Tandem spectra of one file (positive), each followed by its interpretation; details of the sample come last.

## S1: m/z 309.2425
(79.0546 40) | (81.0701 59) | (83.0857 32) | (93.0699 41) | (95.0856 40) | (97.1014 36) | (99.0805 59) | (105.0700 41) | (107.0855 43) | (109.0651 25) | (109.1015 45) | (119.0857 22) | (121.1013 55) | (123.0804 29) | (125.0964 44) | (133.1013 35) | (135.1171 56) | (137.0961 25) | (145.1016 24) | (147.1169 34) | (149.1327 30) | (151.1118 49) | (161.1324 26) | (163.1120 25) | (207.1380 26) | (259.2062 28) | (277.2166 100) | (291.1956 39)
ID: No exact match. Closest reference: FA 18:3;O ([M+H]+ 295.2268), shifted by +14.0157 (+CH2). Ion C19H33O3+, neutral C19H32O3. The link is tentative. RT 8.5 min.
Peak formulas, by exact mass: 79.0546 = C6H7+; 81.0701 = C6H9+; 83.0857 = C6H11+; 93.0699 = C7H9+; 95.0856 = C7H11+; 97.1014 = C7H13+; 99.0805 = C6H11O+; 105.0700 = C8H9+; 107.0855 = C8H11+; 109.0651 = C7H9O+; 109.1015 = C8H13+; 119.0857 = C9H11+; 123.0804 = C8H11O+; 125.0964 = C8H13O+; 133.1013 = C10H13+; 135.1171 = C10H15+; 137.0961 = C9H13O+; 145.1016 = C11H13+; 147.1169 = C11H15+; 149.1327 = C11H17+; 151.1118 = C10H15O+; 161.1324 = C12H17+; 259.2062 = C18H27O+; 277.2166 = C18H29O2+

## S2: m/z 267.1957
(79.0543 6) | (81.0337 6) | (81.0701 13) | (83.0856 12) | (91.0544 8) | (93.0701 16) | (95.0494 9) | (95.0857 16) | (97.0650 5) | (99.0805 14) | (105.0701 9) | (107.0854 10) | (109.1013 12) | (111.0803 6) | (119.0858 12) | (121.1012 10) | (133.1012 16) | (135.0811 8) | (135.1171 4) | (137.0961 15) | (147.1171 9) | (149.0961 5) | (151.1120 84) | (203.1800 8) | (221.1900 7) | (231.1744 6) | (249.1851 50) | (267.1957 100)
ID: Level 3: related to FA 18:3;O, with -C2H4 (-28.0313 Da). Likely C16H26O3, observed as [M+H]+. Treat the relationship as a lead only. RT 8.8 min.
Peak formulas, by exact mass: 79.0543 = C6H7+; 81.0337 = C5H5O+; 81.0701 = C6H9+; 83.0856 = C6H11+; 91.0544 = C7H7+; 93.0701 = C7H9+; 95.0494 = C6H7O+; 95.0857 = C7H11+; 97.0650 = C6H9O+; 99.0805 = C6H11O+; 105.0701 = C8H9+; 107.0854 = C8H11+; 109.1013 = C8H13+; 111.0803 = C7H11O+; 119.0858 = C9H11+; 133.1012 = C10H13+; 135.0811 = C9H11O+; 135.1171 = C10H15+; 137.0961 = C9H13O+; 147.1171 = C11H15+; 151.1120 = C10H15O+; 221.1900 = C15H25O+; 231.1744 = C16H23O+; 249.1851 = C16H25O2+; 267.1957 = precursor

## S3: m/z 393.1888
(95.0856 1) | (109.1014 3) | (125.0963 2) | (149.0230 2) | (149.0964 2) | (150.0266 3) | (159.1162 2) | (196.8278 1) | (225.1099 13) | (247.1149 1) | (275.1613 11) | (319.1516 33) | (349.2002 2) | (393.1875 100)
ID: Likely formula C19H30O7 ([M+Na]+, ion C19H30NaO7+). RT 8.4 min.
Peak formulas, by exact mass: 95.0856 = C7H11+; 109.1014 = C8H13+; 125.0963 = C8H13O+; 149.0230 = C8H5O3+; 149.0964 = C10H13O+; 159.1162 = C12H15+; 225.1099 = C10H18NaO4+; 247.1149 = C9H20NaO6+; 275.1613 = C15H24NaO3+; 319.1516 = C16H24NaO5+; 349.2002 = C18H30NaO5+; 393.1875 = precursor

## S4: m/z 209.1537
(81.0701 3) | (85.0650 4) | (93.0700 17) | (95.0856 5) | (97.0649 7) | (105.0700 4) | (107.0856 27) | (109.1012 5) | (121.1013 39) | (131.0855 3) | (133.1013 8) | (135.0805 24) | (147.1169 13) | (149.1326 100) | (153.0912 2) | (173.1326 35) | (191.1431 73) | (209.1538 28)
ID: The ion is C13H21O2+. RT 8.4 min.
Peak formulas, by exact mass: 85.0650 = C5H9O+; 93.0700 = C7H9+; 95.0856 = C7H11+; 97.0649 = C6H9O+; 107.0856 = C8H11+; 109.1012 = C8H13+; 133.1013 = C10H13+; 135.0805 = C9H11O+; 147.1169 = C11H15+; 149.1326 = C11H17+; 173.1326 = C13H17+; 191.1431 = C13H19O+; 209.1538 = precursor

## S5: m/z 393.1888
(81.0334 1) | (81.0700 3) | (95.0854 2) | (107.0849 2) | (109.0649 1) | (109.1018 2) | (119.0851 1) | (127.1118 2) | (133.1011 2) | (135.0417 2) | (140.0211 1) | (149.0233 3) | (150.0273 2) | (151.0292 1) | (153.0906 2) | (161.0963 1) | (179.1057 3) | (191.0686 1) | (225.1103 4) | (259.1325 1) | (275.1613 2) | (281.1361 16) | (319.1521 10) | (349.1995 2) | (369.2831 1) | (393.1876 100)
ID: Likely formula C19H30O7 ([M+Na]+, ion C19H30NaO7+). RT 8.7 min.
Peak formulas, by exact mass: 81.0334 = C5H5O+; 81.0700 = C6H9+; 95.0854 = C7H11+; 107.0849 = C8H11+; 109.0649 = C7H9O+; 109.1018 = C8H13+; 119.0851 = C9H11+; 127.1118 = C8H15O+; 133.1011 = C10H13+; 135.0417 = C6H8NaO2+; 149.0233 = C8H5O3+; 153.0906 = C9H13O2+; 161.0963 = C11H13O+; 191.0686 = C9H12NaO3+; 225.1103 = C10H18NaO4+; 259.1325 = C16H19O3+; 275.1613 = C15H24NaO3+; 281.1361 = C13H22NaO5+; 319.1521 = C16H24NaO5+; 349.1995 = C18H30NaO5+; 393.1876 = precursor

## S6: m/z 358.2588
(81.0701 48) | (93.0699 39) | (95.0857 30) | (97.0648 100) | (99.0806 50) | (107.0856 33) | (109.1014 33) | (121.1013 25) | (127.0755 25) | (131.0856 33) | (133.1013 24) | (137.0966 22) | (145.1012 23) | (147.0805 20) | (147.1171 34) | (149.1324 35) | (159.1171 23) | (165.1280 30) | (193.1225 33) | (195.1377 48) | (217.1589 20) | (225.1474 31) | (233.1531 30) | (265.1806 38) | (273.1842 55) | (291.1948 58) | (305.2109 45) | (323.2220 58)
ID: Likely formula C19H32O5 ([M+NH4]+, ion C19H36NO5+). RT 9.0 min.
Peak formulas, by exact mass: 81.0701 = C6H9+; 93.0699 = C7H9+; 95.0857 = C7H11+; 97.0648 = C6H9O+; 99.0806 = C6H11O+; 107.0856 = C8H11+; 109.1014 = C8H13+; 127.0755 = C7H11O2+; 131.0856 = C10H11+; 133.1013 = C10H13+; 137.0966 = C9H13O+; 145.1012 = C11H13+; 147.0805 = C10H11O+; 147.1171 = C11H15+; 149.1324 = C11H17+; 159.1171 = C12H15+; 165.1280 = C11H17O+; 193.1225 = C12H17O2+; 195.1377 = C12H19O2+; 265.1806 = C16H25O3+; 273.1842 = C18H25O2+; 291.1948 = C18H27O3+; 305.2109 = C19H29O3+; 323.2220 = C19H31O4+

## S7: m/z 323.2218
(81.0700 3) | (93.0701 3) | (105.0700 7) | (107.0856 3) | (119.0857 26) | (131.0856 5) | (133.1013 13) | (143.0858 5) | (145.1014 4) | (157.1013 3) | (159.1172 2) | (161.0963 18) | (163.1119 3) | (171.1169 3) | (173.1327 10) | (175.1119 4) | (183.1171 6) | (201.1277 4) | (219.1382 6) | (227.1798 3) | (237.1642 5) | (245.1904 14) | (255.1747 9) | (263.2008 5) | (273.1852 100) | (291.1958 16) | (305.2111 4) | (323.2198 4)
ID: The ion is C19H31O4+. RT 8.7 min.
Peak formulas, by exact mass: 105.0700 = C8H9+; 119.0857 = C9H11+; 131.0856 = C10H11+; 133.1013 = C10H13+; 143.0858 = C11H11+; 145.1014 = C11H13+; 161.0963 = C11H13O+; 173.1327 = C13H17+; 175.1119 = C12H15O+; 219.1382 = C14H19O2+; 237.1642 = C18H21+; 245.1904 = C17H25O+; 255.1747 = C18H23O+; 263.2008 = C17H27O2+; 273.1852 = C18H25O2+; 291.1958 = C18H27O3+; 305.2111 = C19H29O3+; 323.2198 = precursor

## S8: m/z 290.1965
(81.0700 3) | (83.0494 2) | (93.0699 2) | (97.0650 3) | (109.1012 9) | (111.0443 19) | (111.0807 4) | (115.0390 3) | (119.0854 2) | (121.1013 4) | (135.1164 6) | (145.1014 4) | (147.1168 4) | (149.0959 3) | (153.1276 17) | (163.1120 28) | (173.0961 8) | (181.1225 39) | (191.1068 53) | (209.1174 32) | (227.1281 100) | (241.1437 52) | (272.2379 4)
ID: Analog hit: 4-Oxododecanedioic acid | O=C(O)CCCCCCCC(=O)CCC(=O)O | [M+NH4]+ | delta +28.0313 | +C2H4. Ion C14H28NO5+, neutral C14H24O5. Treat the relationship as a lead only. RT 8.7 min.
Peak formulas, by exact mass: 83.0494 = C5H7O+; 93.0699 = C7H9+; 97.0650 = C6H9O+; 109.1012 = C8H13+; 111.0443 = C6H7O2+; 111.0807 = C7H11O+; 119.0854 = C9H11+; 135.1164 = C10H15+; 145.1014 = C11H13+; 147.1168 = C11H15+; 149.0959 = C10H13O+; 153.1276 = C10H17O+; 163.1120 = C11H15O+; 173.0961 = C12H13O+; 181.1225 = C11H17O2+; 191.1068 = C12H15O2+; 209.1174 = C12H17O3+; 227.1281 = C12H19O4+

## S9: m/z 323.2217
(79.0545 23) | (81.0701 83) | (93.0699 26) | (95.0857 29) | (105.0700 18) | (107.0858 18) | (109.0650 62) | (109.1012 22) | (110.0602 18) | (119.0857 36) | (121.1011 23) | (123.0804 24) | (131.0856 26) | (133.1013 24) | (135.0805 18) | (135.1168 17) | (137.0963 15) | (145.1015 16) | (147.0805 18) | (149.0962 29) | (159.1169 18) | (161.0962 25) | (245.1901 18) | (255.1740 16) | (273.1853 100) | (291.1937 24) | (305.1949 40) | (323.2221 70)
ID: The ion is C19H31O4+. RT 8.9 min.
Peak formulas, by exact mass: 79.0545 = C6H7+; 81.0701 = C6H9+; 93.0699 = C7H9+; 95.0857 = C7H11+; 105.0700 = C8H9+; 107.0858 = C8H11+; 109.0650 = C7H9O+; 109.1012 = C8H13+; 119.0857 = C9H11+; 123.0804 = C8H11O+; 131.0856 = C10H11+; 133.1013 = C10H13+; 135.0805 = C9H11O+; 135.1168 = C10H15+; 137.0963 = C9H13O+; 145.1015 = C11H13+; 147.0805 = C10H11O+; 149.0962 = C10H13O+; 159.1169 = C12H15+; 161.0962 = C11H13O+; 245.1901 = C17H25O+; 255.1740 = C18H23O+; 273.1853 = C18H25O2+; 323.2221 = precursor

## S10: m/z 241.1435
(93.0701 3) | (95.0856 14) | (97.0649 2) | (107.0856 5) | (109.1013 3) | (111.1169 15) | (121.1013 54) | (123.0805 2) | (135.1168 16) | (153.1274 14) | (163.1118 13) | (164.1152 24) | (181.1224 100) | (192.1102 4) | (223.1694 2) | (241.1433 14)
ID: Likely formula C13H20O4 ([M+H]+, ion C13H21O4+). RT 8.8 min.
Peak formulas, by exact mass: 95.0856 = C7H11+; 107.0856 = C8H11+; 111.1169 = C8H15+; 135.1168 = C10H15+; 153.1274 = C10H17O+; 163.1118 = C11H15O+; 181.1224 = C11H17O2+; 241.1433 = precursor

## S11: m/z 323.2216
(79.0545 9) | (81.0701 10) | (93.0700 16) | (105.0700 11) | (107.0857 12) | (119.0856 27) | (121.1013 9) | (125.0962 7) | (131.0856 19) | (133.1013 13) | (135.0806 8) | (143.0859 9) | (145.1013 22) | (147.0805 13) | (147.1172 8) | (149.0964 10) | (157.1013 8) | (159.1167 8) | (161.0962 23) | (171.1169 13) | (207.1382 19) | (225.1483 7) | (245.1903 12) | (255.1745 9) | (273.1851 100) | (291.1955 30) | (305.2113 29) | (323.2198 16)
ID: The ion is C19H31O4+. RT 9.0 min.
Peak formulas, by exact mass: 79.0545 = C6H7+; 81.0701 = C6H9+; 93.0700 = C7H9+; 105.0700 = C8H9+; 107.0857 = C8H11+; 119.0856 = C9H11+; 125.0962 = C8H13O+; 131.0856 = C10H11+; 133.1013 = C10H13+; 135.0806 = C9H11O+; 143.0859 = C11H11+; 145.1013 = C11H13+; 147.0805 = C10H11O+; 147.1172 = C11H15+; 149.0964 = C10H13O+; 157.1013 = C12H13+; 159.1167 = C12H15+; 161.0962 = C11H13O+; 171.1169 = C13H15+; 207.1382 = C13H19O2+; 225.1483 = C13H21O3+; 245.1903 = C17H25O+; 255.1745 = C18H23O+; 273.1851 = C18H25O2+; 291.1955 = C18H27O3+; 305.2113 = C19H29O3+; 323.2198 = precursor

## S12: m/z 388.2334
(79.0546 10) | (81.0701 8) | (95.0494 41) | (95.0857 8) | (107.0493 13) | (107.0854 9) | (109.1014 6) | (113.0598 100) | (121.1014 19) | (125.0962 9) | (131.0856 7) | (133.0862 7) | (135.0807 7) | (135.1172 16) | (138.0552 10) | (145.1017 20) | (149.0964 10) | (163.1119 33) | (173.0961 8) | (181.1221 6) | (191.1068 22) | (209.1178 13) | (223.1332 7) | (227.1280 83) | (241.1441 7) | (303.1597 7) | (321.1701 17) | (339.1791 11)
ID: Likely formula C19H30O7 ([M+NH4]+, ion C19H34NO7+). RT 8.6 min.
Peak formulas, by exact mass: 79.0546 = C6H7+; 81.0701 = C6H9+; 95.0494 = C6H7O+; 95.0857 = C7H11+; 107.0493 = C7H7O+; 107.0854 = C8H11+; 109.1014 = C8H13+; 113.0598 = C6H9O2+; 125.0962 = C8H13O+; 131.0856 = C10H11+; 133.0862 = C6H13O3+; 135.0807 = C9H11O+; 135.1172 = C10H15+; 145.1017 = C11H13+; 149.0964 = C10H13O+; 163.1119 = C11H15O+; 173.0961 = C12H13O+; 181.1221 = C11H17O2+; 191.1068 = C12H15O2+; 209.1178 = C12H17O3+; 223.1332 = C13H19O3+; 227.1280 = C12H19O4+; 241.1441 = C13H21O4+; 303.1597 = C18H23O4+; 321.1701 = C18H25O5+

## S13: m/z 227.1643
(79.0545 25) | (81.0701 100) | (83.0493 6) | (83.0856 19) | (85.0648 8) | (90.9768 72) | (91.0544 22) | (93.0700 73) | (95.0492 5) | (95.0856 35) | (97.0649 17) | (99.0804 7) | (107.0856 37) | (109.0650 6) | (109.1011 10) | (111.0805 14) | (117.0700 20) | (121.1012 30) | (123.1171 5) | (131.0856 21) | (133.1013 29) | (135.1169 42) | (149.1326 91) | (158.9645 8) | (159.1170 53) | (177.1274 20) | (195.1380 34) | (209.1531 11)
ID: Likely formula C13H22O3 ([M+H]+, ion C13H23O3+). RT 8.9 min.
Peak formulas, by exact mass: 79.0545 = C6H7+; 81.0701 = C6H9+; 83.0493 = C5H7O+; 83.0856 = C6H11+; 85.0648 = C5H9O+; 91.0544 = C7H7+; 93.0700 = C7H9+; 95.0492 = C6H7O+; 95.0856 = C7H11+; 97.0649 = C6H9O+; 99.0804 = C6H11O+; 107.0856 = C8H11+; 109.0650 = C7H9O+; 109.1011 = C8H13+; 111.0805 = C7H11O+; 117.0700 = C9H9+; 123.1171 = C9H15+; 131.0856 = C10H11+; 133.1013 = C10H13+; 135.1169 = C10H15+; 149.1326 = C11H17+; 159.1170 = C12H15+; 177.1274 = C12H17O+; 195.1380 = C12H19O2+; 209.1531 = C13H21O2+

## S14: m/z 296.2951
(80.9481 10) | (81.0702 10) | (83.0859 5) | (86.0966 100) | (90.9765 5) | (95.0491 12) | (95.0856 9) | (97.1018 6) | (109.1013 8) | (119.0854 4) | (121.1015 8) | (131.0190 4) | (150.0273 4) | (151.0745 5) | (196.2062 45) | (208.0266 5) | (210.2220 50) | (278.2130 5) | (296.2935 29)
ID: Likely formula C19H37NO ([M+H]+, ion C19H38NO+). RT 8.7 min.
Peak formulas, by exact mass: 81.0702 = C6H9+; 83.0859 = C6H11+; 86.0966 = C5H12N+; 95.0491 = C6H7O+; 95.0856 = C7H11+; 97.1018 = C7H13+; 109.1013 = C8H13+; 196.2062 = C13H26N+; 210.2220 = C14H28N+; 296.2935 = precursor

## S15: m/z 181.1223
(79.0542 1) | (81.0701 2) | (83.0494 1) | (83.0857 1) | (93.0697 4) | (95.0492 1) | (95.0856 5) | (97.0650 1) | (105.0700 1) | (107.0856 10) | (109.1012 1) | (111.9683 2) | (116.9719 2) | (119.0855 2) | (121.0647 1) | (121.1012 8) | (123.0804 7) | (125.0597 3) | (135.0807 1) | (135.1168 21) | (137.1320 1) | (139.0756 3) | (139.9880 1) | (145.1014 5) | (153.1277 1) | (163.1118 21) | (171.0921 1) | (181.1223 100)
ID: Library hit: Dihydroactinidiolide; C11H16O2; [M+H]+; CC1(C)CCCC2(C)OC(=O)C=C12. Class: Organoheterocyclic compounds > Benzofurans. RT 8.3 min.
Peak formulas, by exact mass: 79.0542 = C6H7+; 81.0701 = C6H9+; 83.0857 = C6H11+; 93.0697 = C7H9+; 95.0856 = C7H11+; 97.0650 = C6H9O+; 105.0700 = C8H9+; 107.0856 = C8H11+; 109.1012 = C8H13+; 119.0855 = C9H11+; 121.0647 = C8H9O+; 123.0804 = C8H11O+; 125.0597 = C7H9O2+; 135.1168 = C10H15+; 137.1320 = C10H17+; 139.0756 = C8H11O2+; 145.1014 = C11H13+; 153.1277 = C10H17O+; 163.1118 = C11H15O+; 181.1223 = precursor

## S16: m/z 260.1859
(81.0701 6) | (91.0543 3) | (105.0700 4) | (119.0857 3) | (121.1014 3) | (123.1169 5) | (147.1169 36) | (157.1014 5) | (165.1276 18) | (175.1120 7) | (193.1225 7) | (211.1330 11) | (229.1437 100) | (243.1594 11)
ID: The ion is C13H26NO4+. RT 8.5 min.
Peak formulas, by exact mass: 81.0701 = C6H9+; 105.0700 = C8H9+; 123.1169 = C9H15+; 147.1169 = C11H15+; 157.1014 = C12H13+; 165.1276 = C11H17O+; 175.1120 = C12H15O+; 193.1225 = C12H17O2+; 211.1330 = C12H19O3+; 229.1437 = C12H21O4+; 243.1594 = C13H23O4+

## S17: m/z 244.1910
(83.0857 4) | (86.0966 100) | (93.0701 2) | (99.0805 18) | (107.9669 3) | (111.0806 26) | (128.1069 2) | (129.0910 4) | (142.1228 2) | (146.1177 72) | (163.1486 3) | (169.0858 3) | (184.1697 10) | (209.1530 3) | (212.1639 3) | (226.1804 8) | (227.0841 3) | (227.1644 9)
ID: Likely formula C13H25NO3 ([M+H]+, ion C13H26NO3+). Class: Carboxylic acids and derivatives. RT 8.6 min.
Peak formulas, by exact mass: 83.0857 = C6H11+; 86.0966 = C5H12N+; 99.0805 = C6H11O+; 111.0806 = C7H11O+; 129.0910 = C7H13O2+; 146.1177 = C7H16NO2+; 184.1697 = C11H22NO+; 226.1804 = C13H24NO2+; 227.1644 = C13H23O3+

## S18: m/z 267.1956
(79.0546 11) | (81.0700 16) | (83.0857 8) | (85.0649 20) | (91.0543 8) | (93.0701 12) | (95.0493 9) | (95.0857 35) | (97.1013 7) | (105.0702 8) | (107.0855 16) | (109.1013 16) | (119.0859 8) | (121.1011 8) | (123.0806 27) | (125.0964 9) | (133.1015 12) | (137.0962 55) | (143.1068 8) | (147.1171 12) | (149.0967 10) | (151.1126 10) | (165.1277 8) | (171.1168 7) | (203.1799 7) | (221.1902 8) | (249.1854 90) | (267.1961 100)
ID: Likely formula C16H26O3 ([M+H]+, ion C16H27O3+). RT 8.7 min.
Peak formulas, by exact mass: 79.0546 = C6H7+; 81.0700 = C6H9+; 83.0857 = C6H11+; 85.0649 = C5H9O+; 91.0543 = C7H7+; 93.0701 = C7H9+; 95.0493 = C6H7O+; 95.0857 = C7H11+; 97.1013 = C7H13+; 105.0702 = C8H9+; 107.0855 = C8H11+; 109.1013 = C8H13+; 119.0859 = C9H11+; 123.0806 = C8H11O+; 125.0964 = C8H13O+; 133.1015 = C10H13+; 137.0962 = C9H13O+; 143.1068 = C8H15O2+; 147.1171 = C11H15+; 149.0967 = C10H13O+; 151.1126 = C10H15O+; 165.1277 = C11H17O+; 171.1168 = C13H15+; 203.1799 = C15H23+; 221.1902 = C15H25O+; 249.1854 = C16H25O2+; 267.1961 = precursor
Structure candidates for C16H26O3 [M+H]+, most likely first: 9-(5-propylfuran-2-yl)nonanoic acid, CCCc1ccc(CCCCCCCCC(=O)O)o1 16%; 5-Butyl-2-furanoctanoic acid, CCCCc1ccc(CCCCCCCC(=O)O)o1 13%; not listed 71%

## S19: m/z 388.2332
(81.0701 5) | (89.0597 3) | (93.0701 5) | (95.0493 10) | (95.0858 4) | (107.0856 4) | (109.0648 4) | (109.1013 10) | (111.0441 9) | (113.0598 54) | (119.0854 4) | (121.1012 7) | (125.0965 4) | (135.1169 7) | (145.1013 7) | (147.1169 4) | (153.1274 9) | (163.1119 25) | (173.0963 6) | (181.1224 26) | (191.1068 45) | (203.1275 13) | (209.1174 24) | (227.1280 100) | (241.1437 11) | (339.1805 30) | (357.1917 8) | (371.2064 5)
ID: Likely formula C19H30O7 ([M+NH4]+, ion C19H34NO7+). RT 9.1 min.
Peak formulas, by exact mass: 81.0701 = C6H9+; 93.0701 = C7H9+; 95.0493 = C6H7O+; 109.0648 = C7H9O+; 109.1013 = C8H13+; 111.0441 = C6H7O2+; 113.0598 = C6H9O2+; 125.0965 = C8H13O+; 135.1169 = C10H15+; 145.1013 = C11H13+; 153.1274 = C10H17O+; 163.1119 = C11H15O+; 173.0963 = C12H13O+; 181.1224 = C11H17O2+; 191.1068 = C12H15O2+; 203.1275 = C10H19O4+; 209.1174 = C12H17O3+; 227.1280 = C12H19O4+; 241.1437 = C13H21O4+; 339.1805 = C18H27O6+; 357.1917 = C18H29O7+; 371.2064 = C19H31O7+

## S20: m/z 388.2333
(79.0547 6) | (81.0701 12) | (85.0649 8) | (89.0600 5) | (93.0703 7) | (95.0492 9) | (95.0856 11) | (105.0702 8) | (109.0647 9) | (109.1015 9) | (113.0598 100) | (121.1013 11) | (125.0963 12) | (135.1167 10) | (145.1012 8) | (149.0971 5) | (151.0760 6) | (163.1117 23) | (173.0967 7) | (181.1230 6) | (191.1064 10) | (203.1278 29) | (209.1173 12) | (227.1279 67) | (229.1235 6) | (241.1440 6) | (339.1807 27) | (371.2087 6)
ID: Likely formula C19H30O7 ([M+NH4]+, ion C19H34NO7+). RT 9.0 min.
Peak formulas, by exact mass: 79.0547 = C6H7+; 81.0701 = C6H9+; 85.0649 = C5H9O+; 89.0600 = C4H9O2+; 93.0703 = C7H9+; 95.0492 = C6H7O+; 95.0856 = C7H11+; 105.0702 = C8H9+; 109.0647 = C7H9O+; 109.1015 = C8H13+; 113.0598 = C6H9O2+; 125.0963 = C8H13O+; 135.1167 = C10H15+; 145.1012 = C11H13+; 149.0971 = C10H13O+; 151.0760 = C9H11O2+; 163.1117 = C11H15O+; 173.0967 = C12H13O+; 181.1230 = C11H17O2+; 191.1064 = C12H15O2+; 203.1278 = C10H19O4+; 209.1173 = C12H17O3+; 227.1279 = C12H19O4+; 241.1440 = C13H21O4+; 339.1807 = C18H27O6+

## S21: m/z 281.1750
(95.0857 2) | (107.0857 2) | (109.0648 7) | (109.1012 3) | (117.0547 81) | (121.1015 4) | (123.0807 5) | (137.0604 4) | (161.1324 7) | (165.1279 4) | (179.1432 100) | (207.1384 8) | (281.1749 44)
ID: The ion is C16H25O4+. RT 8.8 min.
Peak formulas, by exact mass: 109.0648 = C7H9O+; 117.0547 = C5H9O3+; 123.0807 = C8H11O+; 137.0604 = C8H9O2+; 161.1324 = C12H17+; 179.1432 = C12H19O+; 207.1384 = C13H19O2+; 281.1749 = precursor

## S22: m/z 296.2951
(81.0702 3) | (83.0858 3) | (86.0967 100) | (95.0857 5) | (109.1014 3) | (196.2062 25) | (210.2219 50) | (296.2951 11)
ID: Likely formula C19H37NO ([M+H]+, ion C19H38NO+). RT 8.6 min.
Peak formulas, by exact mass: 86.0967 = C5H12N+; 95.0857 = C7H11+; 196.2062 = C13H26N+; 210.2219 = C14H28N+; 296.2951 = precursor

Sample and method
Source given for the study: environmental samples
Preparation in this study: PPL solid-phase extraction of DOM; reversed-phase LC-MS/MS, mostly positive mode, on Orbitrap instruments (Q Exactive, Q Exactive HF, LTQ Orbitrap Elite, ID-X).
Sample: material: algae extract; method: laboratory 1; extract: PPL solid-phase extraction
Project: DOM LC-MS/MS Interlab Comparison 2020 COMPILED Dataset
